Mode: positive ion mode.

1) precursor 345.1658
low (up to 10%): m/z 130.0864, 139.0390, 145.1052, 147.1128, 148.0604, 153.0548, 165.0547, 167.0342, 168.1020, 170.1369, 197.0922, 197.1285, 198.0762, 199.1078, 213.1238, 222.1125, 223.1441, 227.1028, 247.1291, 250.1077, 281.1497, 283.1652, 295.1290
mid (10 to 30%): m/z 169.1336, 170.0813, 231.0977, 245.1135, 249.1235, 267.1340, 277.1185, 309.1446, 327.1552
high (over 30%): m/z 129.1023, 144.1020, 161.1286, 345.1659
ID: Ion formula C15H25N2O7+; adduct and structure open. RT 0.6 min.
Peak formulas, by exact mass: 129.1023 = C6H13N2O+; 130.0864 = C6H12NO2+; 139.0390 = C7H7O3+; 144.1020 = C7H14NO2+; 147.1128 = C6H15N2O2+; 148.0604 = C5H10NO4+; 153.0548 = C8H9O3+; 161.1286 = C7H17N2O2+; 165.0547 = C9H9O3+; 167.0342 = C8H7O4+; 168.1020 = C9H14NO2+; 169.1336 = C9H17N2O+; 170.0813 = C8H12NO3+; 197.0922 = C9H13N2O3+; 197.1285 = C10H17N2O2+; 198.0762 = C9H12NO4+; 199.1078 = C9H15N2O3+; 213.1238 = C10H17N2O3+; 222.1125 = C12H16NO3+; 223.1441 = C12H19N2O2+; 227.1028 = C10H15N2O4+; 231.0977 = C9H15N2O5+; 245.1135 = C10H17N2O5+; 247.1291 = C10H19N2O5+ (C5H6O2 lost); 249.1235 = C13H17N2O3+ (C2H8O4 lost); 250.1077 = C13H16NO4+ (C2H9NO3 lost); 267.1340 = C13H19N2O4+ (C2H6O3 lost); 277.1185 = C14H17N2O4+ (CH8O3 lost); 281.1497 = C14H21N2O4+ (CH2O2 + H2O lost); 283.1652 = C14H23N2O4+ (CH2O3 lost); 295.1290 = C14H19N2O5+ (CH6O2 lost); 309.1446 = C15H21N2O5+ (2 H2O lost); 327.1552 = C15H23N2O6+ (H2O lost); 345.1659 = C15H25N2O7+ precursor

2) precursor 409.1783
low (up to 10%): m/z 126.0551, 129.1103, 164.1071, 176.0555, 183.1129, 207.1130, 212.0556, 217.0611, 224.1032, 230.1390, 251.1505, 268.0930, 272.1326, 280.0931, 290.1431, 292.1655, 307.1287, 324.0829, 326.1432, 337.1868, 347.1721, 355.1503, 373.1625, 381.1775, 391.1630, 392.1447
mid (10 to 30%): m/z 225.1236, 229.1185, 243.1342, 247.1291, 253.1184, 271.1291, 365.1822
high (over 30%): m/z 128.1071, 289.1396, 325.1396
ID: No annotation. RT 0.6 min.

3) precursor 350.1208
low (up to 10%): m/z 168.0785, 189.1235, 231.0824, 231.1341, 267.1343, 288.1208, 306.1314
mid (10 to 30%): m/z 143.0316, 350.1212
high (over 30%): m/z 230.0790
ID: C15H21NNaO7+; most likely C15H21NO7 as [M+Na]+. No structure assigned. Class: Carboxylic acids and derivatives. RT 0.8 min.
Peak formulas, by exact mass: 143.0316 = C4H8NaO4+; 230.0790 = C11H13NNaO3+; 306.1314 = C14H21NNaO5+ (CO2 lost); 350.1212 = C15H21NNaO7+ precursor
Candidates for C15H21NO7 [M+Na]+, with the chance of each: O=CC(NC(Cc1ccccc1)C(=O)O)C(O)C(O)C(O)CO 0.15; something else 0.85

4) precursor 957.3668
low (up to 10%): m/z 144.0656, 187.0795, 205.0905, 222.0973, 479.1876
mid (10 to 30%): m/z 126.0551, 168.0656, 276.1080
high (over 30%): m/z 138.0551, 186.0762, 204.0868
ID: Ion formula C38H61N4O24+; adduct and structure open. Class: Organooxygen compounds. RT 0.9 min.
Peak formulas, by exact mass: 126.0551 = C6H8NO2+; 138.0551 = C7H8NO2+; 144.0656 = C6H10NO3+; 168.0656 = C8H10NO3+; 186.0762 = C8H12NO4+; 204.0868 = C8H14NO5+; 222.0973 = C8H16NO6+; 276.1080 = C11H18NO7+
Candidates, with the chance of each: CC(=O)NC1C(OC2C(CO)OC(OC3C(CO)OC(OC4C5COC(O5)C(NC(C)=O)C4OC(C)C(=O)O)C(NC(C)=O)C3O)C(NC(C)=O)C2OC(C)C(=O)O)OC(CO)C(O)C1O as [M+H]+ 0.27; opyranose, CC(=O)NC1C(OC2C(CO)OC(OC3C(CO)OC(OC4C(CO)OC(O)C(NC(C)=O)C4OC(C)C(=O)O)C(NC(C)=O)C3O)C(NC(C)=O)C2OC(C)C(=O)O)OC(CO)C(O)C1O as [M+H-H2O]+ 0.11; CC(=O)NC1C(O)OC(CO)C(OC2OC(CO)C(OC3OC(CO)C(OC4OC(CO)C(O)C(OC(C)C(=O)O)C4NC(C)=O)C(O)C3NC(C)=O)C(OC(C)C(=O)O)C2NC(C)=O)C1O as [M+H-H2O]+ 0.08; something else 0.54

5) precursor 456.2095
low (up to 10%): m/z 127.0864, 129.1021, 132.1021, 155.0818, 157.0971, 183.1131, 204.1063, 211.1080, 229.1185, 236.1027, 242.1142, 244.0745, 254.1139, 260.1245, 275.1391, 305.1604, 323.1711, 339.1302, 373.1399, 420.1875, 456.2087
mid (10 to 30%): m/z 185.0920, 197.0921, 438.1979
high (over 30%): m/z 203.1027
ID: C19H30N5O8+; most likely C19H29N5O8 as [M+H]+. No structure assigned. RT 1.0 min.
Peak formulas, by exact mass: 127.0864 = C6H11N2O+; 155.0818 = C7H11N2O2+; 157.0971 = C7H13N2O2+; 183.1131 = C9H15N2O2+; 185.0920 = C8H13N2O3+; 197.0921 = C9H13N2O3+; 203.1027 = C8H15N2O4+; 211.1080 = C10H15N2O3+; 229.1185 = C10H17N2O4+; 242.1142 = C10H16N3O4+; 254.1139 = C11H16N3O4+; 260.1245 = C10H18N3O5+; 438.1979 = C19H28N5O7+ (H2O lost); 456.2087 = C19H30N5O8+ precursor

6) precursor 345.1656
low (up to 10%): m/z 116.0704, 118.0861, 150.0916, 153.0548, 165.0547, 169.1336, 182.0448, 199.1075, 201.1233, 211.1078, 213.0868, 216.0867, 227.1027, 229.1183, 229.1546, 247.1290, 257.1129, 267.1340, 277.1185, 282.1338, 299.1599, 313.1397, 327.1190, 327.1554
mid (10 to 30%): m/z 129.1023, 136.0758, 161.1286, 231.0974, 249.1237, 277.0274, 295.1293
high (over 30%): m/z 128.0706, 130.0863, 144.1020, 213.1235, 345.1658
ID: C15H25N2O7+; most likely C15H24N2O7 as [M+H]+. No structure assigned. RT 1.0 min.
Peak formulas, by exact mass: 128.0706 = C6H10NO2+; 129.1023 = C6H13N2O+; 130.0863 = C6H12NO2+; 136.0758 = C8H10NO+; 144.1020 = C7H14NO2+; 150.0916 = C9H12NO+; 161.1286 = C7H17N2O2+; 165.0547 = C9H9O3+; 169.1336 = C9H17N2O+; 182.0448 = C8H8NO4+; 199.1075 = C9H15N2O3+; 201.1233 = C9H17N2O3+; 211.1078 = C10H15N2O3+; 213.0868 = C9H13N2O4+; 213.1235 = C10H17N2O3+; 216.0867 = C9H14NO5+; 227.1027 = C10H15N2O4+; 229.1183 = C10H17N2O4+; 229.1546 = C11H21N2O3+; 231.0974 = C9H15N2O5+; 247.1290 = C10H19N2O5+ (C5H6O2 lost); 249.1237 = C13H17N2O3+ (C2H8O4 lost); 257.1129 = C11H17N2O5+ (C4H8O2 lost); 267.1340 = C13H19N2O4+ (C2H6O3 lost); 277.1185 = C14H17N2O4+ (CH8O3 lost); 282.1338 = C14H20NO5+ (CH5NO2 lost); 295.1293 = C14H19N2O5+ (CH6O2 lost); 299.1599 = C14H23N2O5+ (CH2O2 lost); 313.1397 = C14H21N2O6+ (CH4O lost); 327.1554 = C15H23N2O6+ (H2O lost); 345.1658 = C15H25N2O7+ precursor

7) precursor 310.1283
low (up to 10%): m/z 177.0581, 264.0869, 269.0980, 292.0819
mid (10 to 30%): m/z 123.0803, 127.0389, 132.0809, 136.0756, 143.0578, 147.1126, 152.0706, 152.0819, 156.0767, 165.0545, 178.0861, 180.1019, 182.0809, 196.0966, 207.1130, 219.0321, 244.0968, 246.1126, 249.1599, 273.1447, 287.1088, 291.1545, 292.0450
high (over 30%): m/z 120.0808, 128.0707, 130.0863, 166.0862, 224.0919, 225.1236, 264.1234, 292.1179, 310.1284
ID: Ion formula C15H20NO6+; adduct and structure open. RT 1.0 min.
Peak formulas, by exact mass: 123.0803 = C8H11O+; 127.0389 = C6H7O3+; 128.0707 = C6H10NO2+; 130.0863 = C6H12NO2+; 132.0809 = C9H10N+; 136.0756 = C8H10NO+; 152.0706 = C8H10NO2+; 165.0545 = C9H9O3+; 166.0862 = C9H12NO2+; 178.0861 = C10H12NO2+; 180.1019 = C10H14NO2+; 182.0809 = C9H12NO3+; 196.0966 = C10H14NO3+; 224.0919 = C11H14NO4+ (C4H6O2 lost); 244.0968 = C14H14NO3+ (CH6O3 lost); 246.1126 = C14H16NO3+ (CH2O2 + H2O lost); 264.0869 = C13H14NO5+ (C2H6O lost); 264.1234 = C14H18NO4+ (CH2O2 lost); 292.1179 = C15H18NO5+ (H2O lost); 310.1284 = C15H20NO6+ precursor

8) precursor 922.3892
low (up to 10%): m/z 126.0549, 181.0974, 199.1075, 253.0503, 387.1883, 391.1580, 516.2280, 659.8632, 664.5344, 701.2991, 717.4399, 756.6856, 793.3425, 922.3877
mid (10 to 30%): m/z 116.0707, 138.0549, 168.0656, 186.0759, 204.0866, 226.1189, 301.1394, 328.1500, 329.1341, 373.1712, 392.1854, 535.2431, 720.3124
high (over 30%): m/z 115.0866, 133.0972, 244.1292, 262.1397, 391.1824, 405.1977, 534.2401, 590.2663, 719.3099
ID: C37H60N7O20+; most likely C37H59N7O20 as [M+H]+. No structure assigned. Class: Carboxylic acids and derivatives. RT 1.1 min.
Peak formulas, by exact mass: 115.0866 = C5H11N2O+; 116.0707 = C5H10NO2+; 126.0549 = C6H8NO2+; 133.0972 = C5H13N2O2+; 138.0549 = C7H8NO2+; 168.0656 = C8H10NO3+; 181.0974 = C9H13N2O2+; 186.0759 = C8H12NO4+; 199.1075 = C9H15N2O3+; 204.0866 = C8H14NO5+; 226.1189 = C10H16N3O3+; 244.1292 = C10H18N3O4+; 262.1397 = C10H20N3O5+; 301.1394 = C13H21N2O6+; 328.1500 = C14H22N3O6+; 329.1341 = C14H21N2O7+; 387.1883 = C16H27N4O7+; 391.1580 = C13H23N6O8+; 719.3099 = C29H47N6O15+; 922.3877 = C37H60N7O20+ precursor

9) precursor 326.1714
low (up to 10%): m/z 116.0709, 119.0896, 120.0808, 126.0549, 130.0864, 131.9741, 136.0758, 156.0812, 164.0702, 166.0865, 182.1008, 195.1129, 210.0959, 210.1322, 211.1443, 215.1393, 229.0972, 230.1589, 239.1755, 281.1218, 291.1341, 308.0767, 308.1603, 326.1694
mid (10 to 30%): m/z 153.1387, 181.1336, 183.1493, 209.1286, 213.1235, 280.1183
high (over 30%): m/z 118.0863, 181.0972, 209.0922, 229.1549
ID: C15H24N3O5+; most likely C15H23N3O5 as [M+H]+. No structure assigned. RT 1.7 min.
Peak formulas, by exact mass: 118.0863 = C5H12NO2+; 153.1387 = C9H17N2+; 156.0812 = C11H10N+; 164.0702 = C9H10NO2+; 181.0972 = C9H13N2O2+; 181.1336 = C10H17N2O+; 183.1493 = C10H19N2O+; 209.0922 = C10H13N2O3+; 209.1286 = C11H17N2O2+; 211.1443 = C11H19N2O2+; 213.1235 = C10H17N2O3+; 215.1393 = C10H19N2O3+; 229.1549 = C11H21N2O3+ (C4H3NO2 lost); 239.1755 = C13H23N2O2+ (C2HNO3 lost); 280.1183 = C14H18NO5+ (CH6N2 lost); 291.1341 = C15H19N2O4+ (H2O + NH3 lost); 326.1694 = C15H24N3O5+ precursor

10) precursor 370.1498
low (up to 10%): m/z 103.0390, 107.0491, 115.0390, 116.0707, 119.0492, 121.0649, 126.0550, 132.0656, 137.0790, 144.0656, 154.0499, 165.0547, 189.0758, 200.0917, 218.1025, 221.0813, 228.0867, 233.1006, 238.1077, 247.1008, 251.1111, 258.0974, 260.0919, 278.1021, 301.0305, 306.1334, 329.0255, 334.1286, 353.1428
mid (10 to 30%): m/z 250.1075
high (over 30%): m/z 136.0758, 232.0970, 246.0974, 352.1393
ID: Ion formula C17H24NO8+; adduct and structure open. RT 2.0 min.
Peak formulas, by exact mass: 103.0390 = C4H7O3+; 107.0491 = C7H7O+; 115.0390 = C5H7O3+; 119.0492 = C8H7O+; 121.0649 = C8H9O+; 126.0550 = C6H8NO2+; 132.0656 = C5H10NO3+; 136.0758 = C8H10NO+; 144.0656 = C6H10NO3+; 189.0758 = C8H13O5+; 218.1025 = C9H16NO5+; 221.0813 = C12H13O4+; 228.0867 = C10H14NO5+; 232.0970 = C13H14NO3+; 238.1077 = C12H16NO4+; 246.0974 = C10H16NO6+; 250.1075 = C13H16NO4+; 258.0974 = C11H16NO6+; 260.0919 = C14H14NO4+; 352.1393 = C17H22NO7+ (H2O lost)

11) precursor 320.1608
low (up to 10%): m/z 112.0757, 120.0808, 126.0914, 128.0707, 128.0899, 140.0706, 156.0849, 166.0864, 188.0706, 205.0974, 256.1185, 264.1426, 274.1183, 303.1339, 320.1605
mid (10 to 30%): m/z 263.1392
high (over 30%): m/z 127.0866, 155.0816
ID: Ion formula C16H22N3O4+; adduct and structure open. Class: Polypeptides. RT 2.0 min.
Peak formulas, by exact mass: 127.0866 = C6H11N2O+; 155.0816 = C7H11N2O2+; 166.0864 = C9H12NO2+; 188.0706 = C11H10NO2+; 263.1392 = C14H19N2O3+ (C2H3NO lost); 303.1339 = C16H19N2O4+ (NH3 lost); 320.1605 = C16H22N3O4+ precursor

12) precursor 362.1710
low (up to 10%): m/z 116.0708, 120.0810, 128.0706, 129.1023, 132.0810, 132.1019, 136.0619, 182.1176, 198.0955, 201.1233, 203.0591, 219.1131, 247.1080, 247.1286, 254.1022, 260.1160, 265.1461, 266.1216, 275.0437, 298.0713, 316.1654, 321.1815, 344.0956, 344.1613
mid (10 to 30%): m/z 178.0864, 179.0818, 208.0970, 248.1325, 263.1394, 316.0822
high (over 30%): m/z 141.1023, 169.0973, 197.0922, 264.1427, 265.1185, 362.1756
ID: C18H24N3O5+; most likely C18H23N3O5 as [M+H]+. No structure assigned. RT 2.2 min.
Peak formulas, by exact mass: 116.0708 = C5H10NO2+; 128.0706 = C6H10NO2+; 132.0810 = C9H10N+; 132.1019 = C6H14NO2+; 141.1023 = C7H13N2O+; 169.0973 = C8H13N2O2+; 178.0864 = C10H12NO2+; 179.0818 = C9H11N2O2+; 182.1176 = C10H16NO2+; 197.0922 = C9H13N2O3+; 208.0970 = C11H14NO3+; 219.1131 = C12H15N2O2+; 247.1286 = C10H19N2O5+; 254.1022 = C12H16NO5+; 263.1394 = C14H19N2O3+ (C4H5NO2 lost); 265.1185 = C13H17N2O4+ (C5H7NO lost); 316.1654 = C17H22N3O3+ (CH2O2 lost); 344.1613 = C18H22N3O4+ (H2O lost); 362.1756 = C18H24N3O5+ precursor

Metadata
Source: Pedobacter sp. CF074
Acquired on: Q Exactive
Preparation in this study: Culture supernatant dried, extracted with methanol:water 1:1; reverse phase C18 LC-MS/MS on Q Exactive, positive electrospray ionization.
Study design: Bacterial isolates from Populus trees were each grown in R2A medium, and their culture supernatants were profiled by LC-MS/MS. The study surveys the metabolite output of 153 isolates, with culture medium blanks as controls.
Sample metadata: medium: R2A; extract: methanol-water (1:1); method: C18 reverse phase, positive mode, Q Exactive; material: culture supernatant; strain: Pedobacter sp. CF074
Data set: Populus trees 153 microbial isolates
Accession: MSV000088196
